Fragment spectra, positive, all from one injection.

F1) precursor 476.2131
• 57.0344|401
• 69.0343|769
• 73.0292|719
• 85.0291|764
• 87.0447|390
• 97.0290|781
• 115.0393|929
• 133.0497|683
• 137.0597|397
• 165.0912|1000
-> Ion C21H34NO11+, likely [M+NH4]+ of C21H30O11; structure open. Collision energy 27.5.
Annotated peaks: 57.0344: C3H5O+ | 69.0343: C4H5O+ | 73.0292: C3H5O2+ | 85.0291: C4H5O2+ | 87.0447: C4H7O2+ | 97.0290: C5H5O2+ | 115.0393: C5H7O3+ | 133.0497: C5H9O4+ | 137.0597: C8H9O2+ | 165.0912: C10H13O2+
Candidates for C21H30O11 [M+NH4]+, with the chance of each: 2-Methoxy-4-allylphenyl 6-O-apio-furanosyl-glucopyranoside, C=CCc1ccc(OC2OC(COC3OCC(O)(CO)C3O)C(O)C(O)C2O)c(OC)c1 (0.50) | Gein, C=CCc1ccc(OC2OC(COC3OCC(O)C(O)C3O)C(O)C(O)C2O)c(OC)c1 (0.04) | not listed (0.46)

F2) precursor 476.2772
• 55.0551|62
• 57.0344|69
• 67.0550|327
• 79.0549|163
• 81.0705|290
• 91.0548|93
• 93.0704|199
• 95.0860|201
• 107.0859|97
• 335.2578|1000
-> Fragments are those of a lysophosphatidylethanolamine. Mass fits LPE 18:3, C23H42NO7P, as [M+H]+. The chain is known only by its carbons and double bonds. Collision energy 27.5.
Annotated peaks: 55.0551: C4H7+ | 57.0344: C3H5O+ | 67.0550: C5H7+ | 79.0549: C6H7+ | 81.0705: C6H9+ | 91.0548: C7H7+ | 93.0704: C7H9+ | 95.0860: C7H11+ | 107.0859: C8H11+ | 335.2578: C21H35O3+

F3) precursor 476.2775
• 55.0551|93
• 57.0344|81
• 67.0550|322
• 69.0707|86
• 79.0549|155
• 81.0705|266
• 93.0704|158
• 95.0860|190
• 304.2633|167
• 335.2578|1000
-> Lipid: LPE 18:3 (C23H42NO7P, [M+H]+). Collision energy 27.5.
Annotated peaks: 55.0551: C4H7+ | 57.0344: C3H5O+ | 67.0550: C5H7+ | 69.0707: C5H9+ | 79.0549: C6H7+ | 81.0705: C6H9+ | 93.0704: C7H9+ | 95.0860: C7H11+ | 304.2633: C20H34NO+ | 335.2578: C21H35O3+

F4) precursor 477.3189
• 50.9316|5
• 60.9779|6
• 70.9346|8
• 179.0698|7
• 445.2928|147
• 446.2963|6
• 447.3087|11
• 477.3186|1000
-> Ion C26H46NaO6+, likely [M+Na]+ of C26H46O6; structure open. Collision energy 27.5.
Annotated peaks: 179.0698: C10H11O3+ | 445.2928: C25H42NaO5+ | 447.3087: C25H44NaO5+ | 477.3186: C26H46NaO6+ (precursor)
Candidates for C26H46O6 [M+Na]+, with the chance of each: COC(=O)CC1C=CC(CCCCCCCCCCCCCCCCC(C)=O)(OC)OO1 (in silico) (0.10) | COC(=O)CC1OC(C(C)CC=CC(C)CC2(C)OC2C(C)C(OC)C(C)O)CCC1C (0.06) | not listed (0.84)

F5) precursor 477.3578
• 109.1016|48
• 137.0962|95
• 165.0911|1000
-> Ion formula C29H49O5+; adduct and structure open. Class: Prenol lipids. Collision energy 27.5.
Annotated peaks: 109.1016: C8H13+ | 137.0962: C9H13O+ | 165.0911: C10H13O2+

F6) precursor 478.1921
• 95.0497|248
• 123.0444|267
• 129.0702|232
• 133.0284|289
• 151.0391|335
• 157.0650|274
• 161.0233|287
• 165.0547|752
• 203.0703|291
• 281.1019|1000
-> Ion C20H32NO12+, likely [M+NH4]+ of C20H28O12; structure open. Collision energy 27.5.
Annotated peaks: 95.0497: C6H7O+ | 123.0444: C7H7O2+ | 129.0702: C10H9+ | 133.0284: C8H5O2+ | 151.0391: C8H7O3+ | 157.0650: C11H9O+ | 161.0233: C9H5O3+ | 165.0547: C9H9O3+ | 203.0703: C12H11O3+ | 281.1019: C14H17O6+

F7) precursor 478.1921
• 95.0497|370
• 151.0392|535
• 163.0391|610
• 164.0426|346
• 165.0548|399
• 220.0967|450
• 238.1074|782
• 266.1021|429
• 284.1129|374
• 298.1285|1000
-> Ion formula C20H32NO12+; adduct and structure open. Collision energy 27.5.
Annotated peaks: 95.0497: C6H7O+ | 151.0392: C8H7O3+ | 163.0391: C9H7O3+ | 165.0548: C9H9O3+ | 220.0967: C12H14NO3+ | 238.1074: C12H16NO4+ | 266.1021: C13H16NO5+ | 284.1129: C13H18NO6+ | 298.1285: C14H20NO6+

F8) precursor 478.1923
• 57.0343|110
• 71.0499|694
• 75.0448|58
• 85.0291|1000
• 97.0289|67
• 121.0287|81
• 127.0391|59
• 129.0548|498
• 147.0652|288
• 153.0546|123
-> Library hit: COC(=O)c1ccccc1OC1OC(CO)C(O)C(O)C1OC1OC(C)C(O)C(O)C1O; C20H28O12; [M+NH4]+. No standard was run, so an isomer is possible. Collision energy 27.5.
Annotated peaks: 57.0343: C3H5O+ | 71.0499: C4H7O+ | 75.0448: C3H7O2+ | 85.0291: C4H5O2+ | 97.0289: C5H5O2+ | 121.0287: C7H5O2+ | 127.0391: C6H7O3+ | 129.0548: C6H9O3+ | 147.0652: C6H11O4+ | 153.0546: C8H9O3+

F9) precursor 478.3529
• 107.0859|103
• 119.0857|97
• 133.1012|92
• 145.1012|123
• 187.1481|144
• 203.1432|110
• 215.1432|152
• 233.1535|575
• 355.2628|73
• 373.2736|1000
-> Ion formula C28H48NO5+; adduct and structure open. Collision energy 27.5.
Annotated peaks: 107.0859: C8H11+ | 119.0857: C9H11+ | 133.1012: C10H13+ | 145.1012: C11H13+ | 187.1481: C14H19+ | 203.1432: C14H19O+ | 215.1432: C15H19O+ | 233.1535: C15H21O2+ | 373.2736: C24H37O3+

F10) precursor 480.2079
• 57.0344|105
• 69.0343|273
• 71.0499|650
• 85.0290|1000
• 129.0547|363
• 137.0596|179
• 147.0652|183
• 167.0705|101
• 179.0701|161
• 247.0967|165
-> C20H30O12, seen as [M+NH4]+. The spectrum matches Verbasoside, CC1OC(OC2C(O)C(CO)OC(OCCc3ccc(O)c(O)c3)C2O)C(O)C(O)C1O (MSI level 2). Could also be Hexopyranoside, 3,4-dimethoxyphenyl 6-O-(6-deoxy-alpha-L-mannopyranosyl)- (COc1ccc(OC2OC(COC3OC(C)C(O)C(O)C3O)C(O)C(O)C2O)cc1OC). Collision energy 27.5.
Annotated peaks: 69.0343: C4H5O+ | 71.0499: C4H7O+ | 85.0290: C4H5O2+ | 129.0547: C6H9O3+ | 137.0596: C8H9O2+ | 147.0652: C6H11O4+ | 167.0705: C9H11O3+ | 179.0701: C10H11O3+ | 247.0967: C14H15O4+

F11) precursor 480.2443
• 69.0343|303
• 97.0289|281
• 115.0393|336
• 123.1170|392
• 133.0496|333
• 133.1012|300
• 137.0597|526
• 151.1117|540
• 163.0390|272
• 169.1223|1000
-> Ion C21H38NO11+, likely [M+NH4]+ of C21H34O11; structure open. Collision energy 27.5.
Annotated peaks: 69.0343: C4H5O+ | 97.0289: C5H5O2+ | 115.0393: C5H7O3+ | 123.1170: C9H15+ | 133.0496: C5H9O4+ | 133.1012: C10H13+ | 137.0597: C8H9O2+ | 151.1117: C10H15O+ | 163.0390: C9H7O3+ | 169.1223: C10H17O2+

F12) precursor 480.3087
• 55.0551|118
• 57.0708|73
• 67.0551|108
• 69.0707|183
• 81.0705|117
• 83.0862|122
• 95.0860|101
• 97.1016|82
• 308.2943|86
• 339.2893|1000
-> Level 3: LPE 18:1 | C23H46NO7P | [M+H]+. Collision energy 27.5.
Annotated peaks: 55.0551: C4H7+ | 57.0708: C4H9+ | 67.0551: C5H7+ | 69.0707: C5H9+ | 81.0705: C6H9+ | 83.0862: C6H11+ | 95.0860: C7H11+ | 97.1016: C7H13+ | 339.2893: C21H39O3+

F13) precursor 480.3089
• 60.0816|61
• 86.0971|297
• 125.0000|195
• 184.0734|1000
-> Level 3: LPC 15:1 | C23H46NO7P | [M+H]+. The chain is known only by its carbons and double bonds. Collision energy 27.5.
Annotated peaks: 60.0816: C3H10N+ | 86.0971: C5H12N+ | 125.0000: C2H6O4P+ | 184.0734: C5H15NO4P+

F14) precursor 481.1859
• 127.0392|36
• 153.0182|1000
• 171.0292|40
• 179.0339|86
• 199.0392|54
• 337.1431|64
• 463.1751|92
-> Precursor ion composition C27H29O8+; no structure assigned. Collision energy 27.5.
Annotated peaks: 153.0182: C7H5O4+ | 171.0292: C7H7O5+ | 179.0339: C9H7O4+ | 199.0392: C12H7O3+ | 337.1431: C21H21O4+ | 463.1751: C27H27O7+

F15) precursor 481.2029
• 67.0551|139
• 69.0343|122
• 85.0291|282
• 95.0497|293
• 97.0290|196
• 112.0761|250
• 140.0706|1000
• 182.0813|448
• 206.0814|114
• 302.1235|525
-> Ion C19H33N2O12+, likely [M+NH4]+ of C19H29NO12; structure open. Collision energy 27.5.
Annotated peaks: 67.0551: C5H7+ | 69.0343: C4H5O+ | 85.0291: C4H5O2+ | 95.0497: C6H7O+ | 97.0290: C5H5O2+ | 112.0761: C6H10NO+ | 140.0706: C7H10NO2+ | 182.0813: C9H12NO3+ | 206.0814: C11H12NO3+ | 302.1235: C13H20NO7+

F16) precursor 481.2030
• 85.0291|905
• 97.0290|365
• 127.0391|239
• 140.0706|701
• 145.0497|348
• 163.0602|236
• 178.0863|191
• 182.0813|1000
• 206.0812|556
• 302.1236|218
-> Ion C19H33N2O12+, likely [M+NH4]+ of C19H29NO12; structure open. Collision energy 27.5.
Annotated peaks: 85.0291: C4H5O2+ | 97.0290: C5H5O2+ | 127.0391: C6H7O3+ | 140.0706: C7H10NO2+ | 145.0497: C6H9O4+ | 163.0602: C6H11O5+ | 178.0863: C10H12NO2+ | 182.0813: C9H12NO3+ | 206.0812: C11H12NO3+ | 302.1236: C13H20NO7+

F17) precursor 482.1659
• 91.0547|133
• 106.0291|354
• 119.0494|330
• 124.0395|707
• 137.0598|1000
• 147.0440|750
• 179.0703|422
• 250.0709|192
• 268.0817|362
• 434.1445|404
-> Ion formula C22H28NO11+; adduct and structure open. Collision energy 27.5.
Annotated peaks: 91.0547: C7H7+ | 106.0291: C6H4NO+ | 119.0494: C8H7O+ | 124.0395: C6H6NO2+ | 137.0598: C8H9O2+ | 147.0440: C9H7O2+ | 179.0703: C10H11O3+ | 250.0709: C12H12NO5+ | 268.0817: C12H14NO6+ | 434.1445: C21H24NO9+

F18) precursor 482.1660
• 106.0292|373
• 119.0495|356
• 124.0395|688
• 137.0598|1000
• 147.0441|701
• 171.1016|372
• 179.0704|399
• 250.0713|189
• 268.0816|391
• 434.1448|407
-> Ion formula C22H28NO11+; adduct and structure open. Collision energy 27.5.
Annotated peaks: 106.0292: C6H4NO+ | 119.0495: C8H7O+ | 124.0395: C6H6NO2+ | 137.0598: C8H9O2+ | 147.0441: C9H7O2+ | 171.1016: C9H15O3+ | 179.0704: C10H11O3+ | 250.0713: C12H12NO5+ | 268.0816: C12H14NO6+ | 434.1448: C21H24NO9+

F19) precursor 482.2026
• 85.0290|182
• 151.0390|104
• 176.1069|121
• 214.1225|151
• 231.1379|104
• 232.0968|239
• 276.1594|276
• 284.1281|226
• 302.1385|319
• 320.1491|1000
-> Ion C23H32NO10+, likely [M+H]+ of C23H31NO10; structure open. Collision energy 27.5.
Annotated peaks: 85.0290: C4H5O2+ | 151.0390: C8H7O3+ | 176.1069: C11H14NO+ | 214.1225: C14H16NO+ | 231.1379: C15H19O2+ | 232.0968: C13H14NO3+ | 276.1594: C16H22NO3+ | 284.1281: C17H18NO3+ | 302.1385: C17H20NO4+ | 320.1491: C17H22NO5+
Candidates for C23H31NO10 [M+H]+, with the chance of each: C=CC1C(OC2OC(CO)C(O)C(O)C2O)OC=C(C(=O)O)C1C=CC1=CC=CN(CCO)C1 (0.48) | not listed (0.52)

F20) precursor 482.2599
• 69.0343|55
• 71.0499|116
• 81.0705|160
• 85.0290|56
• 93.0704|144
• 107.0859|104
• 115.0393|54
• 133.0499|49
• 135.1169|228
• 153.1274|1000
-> Ion C21H40NO11+, likely [M+NH4]+ of C21H36O11; structure open. Collision energy 27.5.
Annotated peaks: 69.0343: C4H5O+ | 71.0499: C4H7O+ | 81.0705: C6H9+ | 85.0290: C4H5O2+ | 93.0704: C7H9+ | 107.0859: C8H11+ | 115.0393: C5H7O3+ | 133.0499: C5H9O4+ | 135.1169: C10H15+ | 153.1274: C10H17O+
Candidates for C21H36O11 [M+NH4]+, with the chance of each: C=CC1(C)CCC(C(C)(C)OC2OC(COC3OCC(O)(CO)C3O)C(O)C(O)C2O)O1 (0.13) | CC1(C)C2CCC(O)(COC3OC(COC4OCC(O)(CO)C4O)C(O)C(O)C3O)C1C2 (0.04) | CC1(C)OC2(C)CCC1CC2OC1OC(COC2OCC(O)(CO)C2O)C(O)C(O)C1O (0.04) | Linalool oxide D 3-[apiosyl-(1->6)-glucoside], C=CC1(C)CCC(OC2OC(COC3OCC(O)(CO)C3O)C(O)C(O)C2O)C(C)(C)O1 (0.04) | not listed (0.75)
